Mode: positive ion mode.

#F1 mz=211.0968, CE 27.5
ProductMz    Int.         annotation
79.0551      15           C6H7+
91.0549      84           C7H7+
105.0342     18           C7H5O+
105.0705     24           C8H9+
107.0499     30           C7H7O+
109.0653     23           C7H9O+
119.0496     100          C8H7O+
121.0651     30           C8H9O+
123.0806     14           C8H11O+
134.0365     14           C8H6O2+•
147.0443     22           C9H7O2+
149.0599     52           C9H9O2+
151.0758     53           C9H11O2+
167.0707     64           C9H11O3+
168.0744     14
179.0705     15           C10H11O3+
181.0862     14           C10H13O3+
211.0966     28           C11H15O4+ precursor
Annotation: Composition C11H15O4+; not identified further. (p = 1.00).

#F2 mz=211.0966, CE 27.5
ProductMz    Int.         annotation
72.0816      24
79.0550      18           C6H7+
81.0706      14           C6H9+
91.0548      80           C7H7+
93.0705      14           C7H9+
95.0498      13           C6H7O+
105.0340     15           C7H5O+
105.0704     20           C8H9+
107.0496     35           C7H7O+
109.0652     25           C7H9O+
119.0495     100          C8H7O+
121.0652     25           C8H9O+
147.0442     20           C9H7O2+
149.0599     37           C9H9O2+
151.0756     51           C9H11O2+
167.0705     40           C9H11O3+
179.0706     20           C10H11O3+
211.0964     31           C11H15O4+ precursor
Annotation: Composition C11H15O4+; not identified further. (p = 1.00).

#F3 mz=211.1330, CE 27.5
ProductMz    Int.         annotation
55.0552      1            C4H7+
56.9657      1
67.0551      2            C5H7+
69.0707      2            C5H9+
71.0500      1            C4H7O+
79.0550      1            C6H7+
81.0706      7            C6H9+
83.0133      1            C4H3O2+
95.0861      3            C7H11+
97.9920      1
105.0704     1            C8H9+
109.0653     4            C7H9O+
109.1015     1            C8H13+
123.0807     2            C8H11O+
126.0678     3
137.1328     1            C10H17+
154.0625     4            C8H10O3+•
211.1330     100          C12H19O3+ precursor
Annotation: C12H19O3+; most likely C12H18O3 as [M+H]+. No structure assigned. Class: Pyrans. (p = 0.99).
Possible structures for C12H18O3 [M+H]+ (probability): 0.21 4-hydroxy-3,5-dimethyl-6-pentylpyran-2-one, CCCCCc1oc(=O)c(C)c(O)c1C | 0.09 Conexipyrone B, Cc1c(CCC(C)C)oc(=O)c(C)c1O | 0.70 other

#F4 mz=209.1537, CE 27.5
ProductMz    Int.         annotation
57.0708      4            C4H9+
67.0552      4            C5H7+
79.0550      3
81.0706      4
91.0550      3
93.0705      4            C7H9+
95.0498      3
95.0862      4            C7H11+
107.0860     5            C8H11+
109.0652     100          C7H9O+
109.1016     9            C8H13+
123.0807     9            C8H11O+
131.0856     5            C10H11+
135.0807     25           C9H11O+
153.0913     5            C9H13O2+
173.1328     7            C13H17+
191.1432     23           C13H19O+
209.1537     10           C13H21O2+ precursor
Annotation: C13H21O2+; most likely C13H20O2 as [M+H]+. No structure assigned. (p = 0.84).

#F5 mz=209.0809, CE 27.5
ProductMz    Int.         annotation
55.0187      100          C3H3O+
89.0392      14           C7H5+
91.0549      31           C7H7+ benzyl/tropylium
93.0705      18           C7H9+
103.0547     43           C8H7+
117.0339     26           C8H5O+
121.0651     40           C8H9O+
131.0494     27           C9H7O+
134.0365     13           C8H6O2+•
145.0285     37           C9H5O2+
148.0521     13           C9H8O2+•
149.0598     58           C9H9O2+
153.0546     21           C8H9O3+ (piece *c1cc(OC)c(O)c(OC)c1)
153.0698     14
163.0754     14
177.0548     99           C10H9O3+ feruloyl acylium
191.0703     52           C11H11O3+
209.0809     90           C11H13O4+ precursor
Annotation: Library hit: Sinapaldehyde; C11H12O4; [M+H]+; COc1cc(C=CC=O)cc(OC)c1O. Compound class: Benzenoids / Phenols.

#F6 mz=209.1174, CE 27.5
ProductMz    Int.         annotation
55.0188      5            C3H3O+
79.0550      5            C6H7+
83.0135      10           C4H3O2+
91.0549      8            C7H7+
93.0705      6            C7H9+
103.0548     4            C8H7+
105.0703     4            C8H9+
106.0418     6            C7H6O+•
107.0861     8            C8H11+
119.0859     4            C9H11+
121.0651     10           C8H9O+
125.0599     4            C7H9O2+
131.0492     4            C9H7O+
135.1170     6            C10H15+
149.0599     11           C9H9O2+
177.0549     9
194.0940     4            C11H14O3+•
209.1174     100          C12H17O3+ precursor
Annotation: Composition C12H17O3+; not identified further. (p = 0.99).

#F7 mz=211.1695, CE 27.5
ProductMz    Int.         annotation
58.0661      13
67.0551      11           C5H7+
69.0707      11           C5H9+
81.0707      26           C6H9+
91.0548      13           C7H7+
93.0705      19           C7H9+
95.0862      30           C7H11+
105.0705     24           C8H9+
107.0861     21           C8H11+
109.1017     17           C8H13+
119.0860     60
133.1015     100          C10H13+
135.1171     33           C10H15+
147.1169     9            C11H15+
167.0710     12
175.1485     75           C13H19+
193.0501     13
193.1588     10           C13H21O+
Annotation: C13H23O2+; most likely C13H22O2 as [M+H]+. No structure assigned. (p = 0.92).

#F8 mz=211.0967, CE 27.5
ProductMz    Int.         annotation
79.0550      11           C6H7+
91.0549      80           C7H7+
105.0340     13           C7H5O+
105.0704     16           C8H9+
107.0496     32           C7H7O+
109.0653     21           C7H9O+
119.0495     100          C8H7O+
121.0652     27           C8H9O+
123.0807     12           C8H11O+
133.0650     14           C9H9O+
134.0365     14           C8H6O2+•
147.0442     17           C9H7O2+
149.0600     40           C9H9O2+
151.0755     52           C9H11O2+
167.0705     48           C9H11O3+
179.0705     20           C10H11O3+
181.0861     13           C10H13O3+
211.0963     29           C11H15O4+ precursor
Annotation: Composition C11H15O4+; not identified further. (p = 1.00).

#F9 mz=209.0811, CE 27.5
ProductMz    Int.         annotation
55.0188      19           C3H3O+
78.0472      12           C6H6+•
91.0549      47           C7H7+
93.0342      25           C6H5O+
93.0705      21           C7H9+
95.0498      14           C6H7O+
97.0655      12           C6H9O+
103.0549     22           C8H7+
106.0419     78           C7H6O+•
121.0652     79           C8H9O+
125.0602     21           C7H9O2+
134.0364     11           C8H6O2+•
137.0600     13           C8H9O2+
149.0600     100          C9H9O2+
153.0912     21           C9H13O2+
177.0549     52           C10H9O3+
181.0862     22           C10H13O3+
209.0810     32           C11H13O4+ precursor
Annotation: Composition C11H13O4+; not identified further. (p = 1.00).

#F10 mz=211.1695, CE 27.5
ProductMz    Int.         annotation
67.0551      7            C5H7+
81.0706      17           C6H9+
91.0549      7            C7H7+
93.0706      13           C7H9+
95.0862      28           C7H11+
99.0808      6            C6H11O+
105.0704     18           C8H9+
107.0860     19           C8H11+
109.1015     6            C8H13+
113.0966     7            C7H13O+
119.0860     66
123.1173     10           C9H15+
133.1015     100          C10H13+
135.1170     35           C10H15+
147.1169     7            C11H15+
175.1484     98           C13H19+
193.1591     9            C13H21O+
211.1691     6            C13H23O2+ precursor
Annotation: C13H23O2+; most likely C13H22O2 as [M+H]+. No structure assigned. (p = 0.93).

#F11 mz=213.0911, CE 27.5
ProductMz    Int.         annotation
55.0551      4            C4H7+
70.0659      2
83.0499      5            C5H7O+
91.0549      82           C7H7+
95.0497      5            C6H7O+
107.0496     11           C7H7O+
119.0495     100          C8H7O+
120.0575     9
121.0288     2
152.0620     5
157.0650     3
165.0699     5            C13H9+
167.0857     8            C13H11+
167.1066     5
177.0699     6            C14H9+
195.0806     8            C14H11O+
213.0913     28           C14H13O2+ precursor
Annotation: Composition C14H13O2+; not identified further. Class: Stilbenes. (p = 1.00).

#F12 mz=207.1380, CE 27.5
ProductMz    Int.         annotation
67.0551      25           C5H7+
79.0550      46           C6H7+
81.0706      23           C6H9+
91.0548      71           C7H7+
93.0705      100          C7H9+
95.0498      13           C6H7O+
105.0704     27           C8H9+
107.0862     13           C8H11+
115.9645     17
119.0495     26           C8H7O+
119.0858     14           C9H11+
147.0442     17
147.1169     44           C11H15+
171.1169     21           C13H15+
175.0394     19
189.1273     14           C13H17O+
190.0500     21
207.1379     34           C13H19O2+ precursor
Annotation: Composition C13H19O2+; not identified further. (p = 1.00).

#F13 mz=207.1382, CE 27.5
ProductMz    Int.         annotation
81.0706      22           C6H9+
85.0291      36           C4H5O2+
91.0548      19           C7H7+
93.0706      25           C7H9+
105.0704     47           C8H9+
107.0860     29           C8H11+
109.0653     16           C7H9O+
119.0860     44           C9H11+
121.1015     44           C9H13+
123.0807     17           C8H11O+
123.1170     22           C9H15+
133.1014     16           C10H13+
147.1170     43           C11H15+
149.0963     79           C10H13O+
161.1327     33           C12H17+
171.1170     18           C13H15+
189.1275     55           C13H17O+
207.1381     100          C13H19O2+ precursor
Annotation: Composition C13H19O2+; not identified further. (p = 1.00).

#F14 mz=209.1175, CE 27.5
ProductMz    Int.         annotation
55.0188      6            C3H3O+
79.0550      6            C6H7+
91.0549      9            C7H7+
93.0705      8            C7H9+
95.0498      7            C6H7O+
106.0418     6
107.0497     26           C7H7O+
117.0703     11           C9H9+
121.0652     8            C8H9O+
123.0444     7            C7H7O2+
131.0858     5            C10H11+
145.0650     7            C10H9O+
149.0600     8            C9H9O2+
149.0963     14           C10H13O+
167.0705     100          C9H11O3+
177.0557     8
177.0912     33           C11H13O2+
209.1170     11           C12H17O3+ precursor
Annotation: Composition C12H17O3+; not identified further. Class: Phenols. (p = 1.00).

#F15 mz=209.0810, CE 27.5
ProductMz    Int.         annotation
55.0188      9            C3H3O+
68.9979      8            C3HO2+
71.0136      6            C3H3O2+
79.0550      7            C6H7+
81.0706      9            C6H9+
89.0393      6            C7H5+
91.0549      9            C7H7+
93.0341      6            C6H5O+
93.0704      7            C7H9+
103.0547     34           C8H7+
105.0340     8            C7H5O+
106.0418     37           C7H6O+•
117.0339     6            C8H5O+
121.0651     22           C8H9O+
131.0493     19           C9H7O+
149.0599     44           C9H9O2+
177.0548     100          C10H9O3+
209.0783     8
Annotation: Composition C11H13O4+; not identified further. (p = 1.00).

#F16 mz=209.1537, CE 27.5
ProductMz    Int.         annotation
71.0500      6            C4H7O+
81.0706      6            C6H9+
93.0705      5            C7H9+
95.0497      17           C6H7O+
95.0860      3
99.0446      20           C5H7O2+
105.0704     4            C8H9+
107.0861     4
109.0652     100          C7H9O+
111.0809     6            C7H11O+
121.1015     4
131.0858     3
133.1015     8            C10H13+
135.0806     4
153.0912     21           C9H13O2+
173.1328     5            C13H17+
191.1432     7            C13H19O+
209.1537     16           C13H21O2+ precursor
Annotation: Composition C13H21O2+; not identified further. (p = 1.00).

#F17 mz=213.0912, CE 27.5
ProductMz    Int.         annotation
69.0708      9
103.0547     8            C8H7+
129.0702     21           C10H9+
131.0494     12           C9H7O+
142.0780     13           C11H10+•
145.0650     14           C10H9O+
152.0624     9            C12H8+•
157.0647     13           C11H9O+
157.1013     16           C12H13+
167.0857     15           C13H11+
170.0365     22           C11H6O2+•
170.0729     19           C12H10O+•
171.0806     12           C12H11O+
185.0963     64           C13H13O+
195.0806     21           C14H11O+
195.1379     10
198.0680     27           C13H10O2+•
213.0911     100          C14H13O2+ precursor
Annotation: Composition C14H13O2+; not identified further. (p = 1.00).

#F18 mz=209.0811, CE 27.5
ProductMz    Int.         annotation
55.0188      19           C3H3O+
67.0552      15           C5H7+
91.0549      47           C7H7+
93.0342      27           C6H5O+
93.0705      26           C7H9+
95.0498      27           C6H7O+
97.0654      16           C6H9O+
103.0548     22           C8H7+
106.0418     78           C7H6O+•
109.0653     23           C7H9O+
121.0652     80           C8H9O+
125.0601     21           C7H9O2+
134.0365     14           C8H6O2+•
149.0600     100          C9H9O2+
153.0912     24           C9H13O2+
177.0550     49           C10H9O3+
181.0862     21           C10H13O3+
209.0809     28           C11H13O4+ precursor
Annotation: Composition C11H13O4+; not identified further. (p = 1.00).

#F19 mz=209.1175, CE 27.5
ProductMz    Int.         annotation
57.0344      19           C3H5O+
71.0500      36           C4H7O+
79.0550      51           C6H7+
91.0549      38           C7H7+
93.0706      54           C7H9+
105.0705     29           C8H9+
107.0496     18           C7H7O+
107.0861     42           C8H11+
119.0860     23           C9H11+
121.0652     47           C8H9O+
121.1016     42           C9H13+
131.0858     63           C10H11+
135.1171     18           C10H15+
145.1014     48           C11H13+
149.0964     100          C10H13O+
163.1121     55           C11H15O+
191.1069     52           C12H15O2+
209.1175     62           C12H17O3+ precursor
Annotation: Composition C12H17O3+; not identified further. (p = 1.00).

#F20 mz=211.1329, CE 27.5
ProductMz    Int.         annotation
67.0551      22           C5H7+
69.0707      16           C5H9+
72.0816      41
79.0550      14           C6H7+
81.0706      31           C6H9+
91.0549      17           C7H7+
93.0705      25           C7H9+
95.0861      100          C7H11+
105.0704     22           C8H9+
107.0860     23           C8H11+
109.0652     14           C7H9O+
109.1017     50           C8H13+
119.0859     50           C9H11+
133.1014     76           C10H13+
135.1170     32           C10H15+
147.1170     17           C11H15+
167.1627     21
175.1484     56
Annotation: Composition C12H19O3+; not identified further. (p = 1.00).

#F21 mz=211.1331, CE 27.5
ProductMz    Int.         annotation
55.0552      43           C4H7+
57.0344      35           C3H5O+
67.0551      31           C5H7+
79.0550      35           C6H7+
81.0343      100          C5H5O+
81.0707      46           C6H9+
83.0499      52           C5H7O+
83.0863      40           C6H11+
91.0549      45           C7H7+
93.0705      27           C7H9+
95.0497      39           C6H7O+
105.0704     30           C8H9+
119.0860     30           C9H11+
147.1169     19           C11H15+
167.1069     20           C10H15O2+
175.1123     23           C12H15O+
193.1226     60           C12H17O2+
211.1328     31           C12H19O3+ precursor
Annotation: Composition C12H19O3+; not identified further. (p = 1.00).
Possible structures for C12H18O3 [M+H]+ (probability): 0.47 2-furan-octanoic acid, O=C(O)CCCCCCCc1ccco1 | 0.53 other

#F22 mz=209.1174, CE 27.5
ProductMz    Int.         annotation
69.0343      14           C4H5O+
79.0550      27           C6H7+
91.0549      27           C7H7+
93.0705      38           C7H9+
105.0704     30           C8H9+
107.0497     13           C7H7O+
107.0860     27           C8H11+
119.0858     22           C9H11+
121.0651     19           C8H9O+
121.1015     29           C9H13+
131.0857     100          C10H11+
135.1170     16           C10H15+
145.1014     66           C11H13+
149.0963     56           C10H13O+
163.1118     35           C11H15O+
165.0915     15           C10H13O2+
191.1069     40           C12H15O2+
209.1172     42           C12H17O3+ precursor
Annotation: Composition C12H17O3+; not identified further. (p = 1.00).

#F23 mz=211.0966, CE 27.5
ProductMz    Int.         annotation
56.9657      32
67.0551      15           C5H7+
79.0550      15           C6H7+
81.0706      15           C6H9+
91.0548      55           C7H7+
93.0704      16           C7H9+
95.0497      14           C6H7O+
95.0861      19           C7H11+
105.0704     17           C8H9+
107.0496     19           C7H7O+
109.0652     14           C7H9O+
119.0495     53           C8H7O+
121.0652     27           C8H9O+
149.0600     38           C9H9O2+
151.0756     25           C9H11O2+
167.0705     100          C9H11O3+
181.0862     28           C10H13O3+
211.0972     20           C11H15O4+ precursor
Annotation: Composition C11H15O4+; not identified further. (p = 1.00).

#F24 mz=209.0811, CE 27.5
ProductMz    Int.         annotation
55.0188      13           C3H3O+
78.0471      12           C6H6+•
91.0549      47           C7H7+
93.0342      32           C6H5O+
93.0705      16           C7H9+
95.0497      16           C6H7O+
97.0654      11           C6H9O+
103.0548     20           C8H7+
106.0418     88           C7H6O+•
121.0651     82           C8H9O+
125.0601     21           C7H9O2+
134.0365     15           C8H6O2+•
137.0599     13           C8H9O2+
149.0600     100          C9H9O2+
153.0912     21           C9H13O2+
177.0549     45           C10H9O3+
181.0861     25           C10H13O3+
209.0810     23           C11H13O4+ precursor
Annotation: Composition C11H13O4+; not identified further. (p = 1.00).

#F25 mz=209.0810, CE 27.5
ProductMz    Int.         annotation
55.0188      18           C3H3O+
79.0550      11           C6H7+
91.0549      44           C7H7+
93.0341      27           C6H5O+
93.0707      17           C7H9+
95.0497      14           C6H7O+
103.0548     18           C8H7+
106.0418     77           C7H6O+•
121.0652     75           C8H9O+
125.0600     23           C7H9O2+
131.0494     15           C9H7O+
134.0363     12           C8H6O2+•
137.0599     13           C8H9O2+
149.0599     100          C9H9O2+
153.0911     22           C9H13O2+
177.0549     45           C10H9O3+
181.0860     21           C10H13O3+
209.0809     22           C11H13O4+ precursor
Annotation: Composition C11H13O4+; not identified further. (p = 1.00).

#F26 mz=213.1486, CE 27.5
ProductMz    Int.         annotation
55.0551      26           C4H7+
67.0551      72           C5H7+
69.0708      26           C5H9+
79.0550      45           C6H7+
81.0707      100          C6H9+
83.0863      23           C6H11+
91.0548      29           C7H7+
93.0705      64           C7H9+
95.0862      34           C7H11+
107.0860     40           C8H11+
111.0808     17           C7H11O+
117.0705     20           C9H9+
121.1017     28           C9H13+
135.1171     20           C10H15+
149.1326     46           C11H17+
159.1171     20           C12H15+
177.1276     18           C12H17O+
195.0653     23
Annotation: Composition C12H21O3+; not identified further. (p = 1.00).
Possible structures for C12H22O4 [M+H-H2O]+ (probability): 0.13 Dodecanedioic acid, O=C(O)CCCCCCCCCCC(=O)O | 0.87 other

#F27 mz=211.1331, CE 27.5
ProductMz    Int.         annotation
67.0551      11           C5H7+
69.0707      21           C5H9+ (piece *CC=CCC)
81.0706      18           C6H9+
91.0549      25           C7H7+
93.0706      22           C7H9+
95.0497      11           C6H7O+
105.0704     24           C8H9+
107.0861     10           C8H11+
109.0653     22           C7H9O+
131.0857     8            C10H11+
133.1014     100          C10H13+
137.0598     10           C8H9O2+
147.1170     22           C11H15+
151.1120     64           C10H15O+ (piece *C1CCC(=O)C1CC=CCC)
155.0705     18           C8H11O3+ (piece *CC1C(=O)CCC1CC(=O)O)
175.1120     13           C12H15O+
193.1226     29           C12H17O2+
211.1330     25           C12H19O3+ precursor
Annotation: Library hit: Jasmonic acid; C12H18O3; [M+H]+; OC(=O)CC1CCC(=O)C1CC=CCC. (Lipids and lipid-like molecules > Fatty Acyls).

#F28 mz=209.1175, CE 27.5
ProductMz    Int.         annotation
79.0550      34           C6H7+
91.0549      30           C7H7+
93.0705      47           C7H9+
105.0704     29           C8H9+
107.0496     27           C7H7O+
107.0860     36           C8H11+
117.0700     12           C9H9+
119.0859     17           C9H11+
121.0652     25           C8H9O+
121.1015     42           C9H13+
131.0858     100          C10H11+
135.1172     15           C10H15+
145.1014     65           C11H13+
147.0804     14           C10H11O+
149.0963     81           C10H13O+
163.1120     36           C11H15O+
191.1068     47           C12H15O2+
209.1176     66           C12H17O3+ precursor
Annotation: Composition C12H17O3+; not identified further. (p = 1.00).

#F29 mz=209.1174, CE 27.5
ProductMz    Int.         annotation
55.0552      14           C4H7+
79.0550      35           C6H7+
91.0549      29           C7H7+
93.0705      42           C7H9+
105.0704     27           C8H9+
107.0496     27           C7H7O+
107.0860     30           C8H11+
119.0859     17           C9H11+
121.0652     24           C8H9O+
121.1016     43           C9H13+
131.0858     100          C10H11+
135.1170     18           C10H15+
145.1013     63           C11H13+
147.0806     13           C10H11O+
149.0963     75           C10H13O+
163.1118     31           C11H15O+
191.1068     48           C12H15O2+
209.1177     69           C12H17O3+ precursor
Annotation: Composition C12H17O3+; not identified further. (p = 1.00).

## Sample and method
Species named by the depositors: Zanthoxylum armatum
Mass spectrometer: Q Exactive
Title: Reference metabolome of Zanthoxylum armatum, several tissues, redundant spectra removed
